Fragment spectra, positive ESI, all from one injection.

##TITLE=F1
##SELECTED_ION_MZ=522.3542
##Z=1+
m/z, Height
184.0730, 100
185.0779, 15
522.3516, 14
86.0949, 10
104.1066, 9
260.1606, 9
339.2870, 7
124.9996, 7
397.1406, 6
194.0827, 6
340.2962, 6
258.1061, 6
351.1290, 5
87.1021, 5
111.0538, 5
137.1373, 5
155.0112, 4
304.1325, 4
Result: Level 3: LPC 18:1 | C26H52NO7P | [M+H]+. RT = 411 s.
Peaks: 104.1066 C5H14NO+ | 124.9996 C2H6O4P+ | 184.0730 C5H15NO4P+ | 339.2870 C21H39O3+ | 522.3516 C26H53NO7P+ (precursor)

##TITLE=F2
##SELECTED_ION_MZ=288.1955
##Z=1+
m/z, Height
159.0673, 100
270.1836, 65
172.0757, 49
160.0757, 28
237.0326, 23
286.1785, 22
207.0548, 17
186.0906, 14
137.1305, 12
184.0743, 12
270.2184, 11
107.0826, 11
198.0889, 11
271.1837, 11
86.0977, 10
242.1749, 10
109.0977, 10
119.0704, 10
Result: Composition C18H26NO2+; not identified further. Estimated probability 0.99. RT = 292 s.
Peaks: 159.0673 C10H9NO+• | 160.0757 C10H10NO+ | 172.0757 C11H10NO+ | 186.0906 C12H12NO+ | 270.1836 C18H24NO+ (loss of H2O)

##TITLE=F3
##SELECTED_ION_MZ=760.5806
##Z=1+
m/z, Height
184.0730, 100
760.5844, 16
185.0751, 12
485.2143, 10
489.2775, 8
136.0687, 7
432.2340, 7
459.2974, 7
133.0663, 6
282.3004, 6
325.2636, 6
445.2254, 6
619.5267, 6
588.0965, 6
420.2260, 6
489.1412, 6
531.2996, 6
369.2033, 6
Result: Lipid: PC 34:1 (C42H82NO8P, [M+H]+). RT = 385 s.
Peaks: 184.0730 C5H15NO4P+ | 619.5267 C39H71O5+ | 760.5844 C42H83NO8P+ (precursor)

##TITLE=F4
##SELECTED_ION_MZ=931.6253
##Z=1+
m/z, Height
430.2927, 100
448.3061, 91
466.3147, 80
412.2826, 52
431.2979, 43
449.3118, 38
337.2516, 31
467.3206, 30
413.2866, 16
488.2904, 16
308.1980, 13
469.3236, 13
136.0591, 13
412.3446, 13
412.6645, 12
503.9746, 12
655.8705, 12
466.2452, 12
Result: Composition C52H87N2O12+; not identified further. Class: Steroids and steroid derivatives. Estimated probability 1.00. RT = 304 s.
Peaks: 136.0591 C4H10NO4+ | 337.2516 C24H33O+ | 412.2826 C26H38NO3+ | 430.2927 C26H40NO4+ | 448.3061 C26H42NO5+ | 466.3147 C26H44NO6+

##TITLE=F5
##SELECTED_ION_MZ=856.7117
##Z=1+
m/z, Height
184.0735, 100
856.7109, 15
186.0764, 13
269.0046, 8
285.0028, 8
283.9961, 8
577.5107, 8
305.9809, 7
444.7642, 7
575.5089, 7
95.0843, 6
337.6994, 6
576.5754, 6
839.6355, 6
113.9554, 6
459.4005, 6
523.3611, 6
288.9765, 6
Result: [M+H]+ of PC O-42:2, C50H98NO7P (rule-based lipid annotation). RT = 559 s.
Peaks: 95.0843 C7H11+ | 184.0735 C5H15NO4P+ | 856.7109 C50H99NO7P+ (precursor)

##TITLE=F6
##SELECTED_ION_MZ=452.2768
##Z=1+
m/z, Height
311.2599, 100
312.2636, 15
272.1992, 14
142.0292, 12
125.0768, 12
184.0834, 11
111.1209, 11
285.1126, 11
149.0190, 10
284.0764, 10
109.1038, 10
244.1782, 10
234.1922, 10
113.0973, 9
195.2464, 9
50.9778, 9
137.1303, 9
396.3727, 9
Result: Fragments are those of a lysophosphatidylethanolamine. Mass fits LPE 16:1, C21H42NO7P, as [M+H]+. RT = 369 s.
Peaks: 272.1992 C18H26NO+ | 311.2599 C19H35O3+

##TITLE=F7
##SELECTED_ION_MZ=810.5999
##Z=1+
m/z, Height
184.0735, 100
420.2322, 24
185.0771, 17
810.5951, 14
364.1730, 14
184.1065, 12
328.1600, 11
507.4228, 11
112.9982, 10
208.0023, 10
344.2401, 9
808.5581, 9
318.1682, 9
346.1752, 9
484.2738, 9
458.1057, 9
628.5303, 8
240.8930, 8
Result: Fragments are those of a phosphatidylcholine. Mass fits PC 38:4, C46H84NO8P, as [M+H]+. RT = 631 s.
Peaks: 184.0735 C5H15NO4P+ | 344.2401 C18H34NO5+ | 346.1752 C16H29NO5P+ | 628.5303 C40H70NO4+ | 810.5951 C46H85NO8P+ (precursor)

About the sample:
Organism: Pseudomonas aeruginosa
Instrument: maXis
Study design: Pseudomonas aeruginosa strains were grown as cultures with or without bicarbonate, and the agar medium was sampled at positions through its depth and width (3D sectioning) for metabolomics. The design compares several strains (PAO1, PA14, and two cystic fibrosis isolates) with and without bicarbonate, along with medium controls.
Run details: treatment: no bicarbonate (control); strain: PACF08
Project: Bicarbonate and Pseudomonas 3D
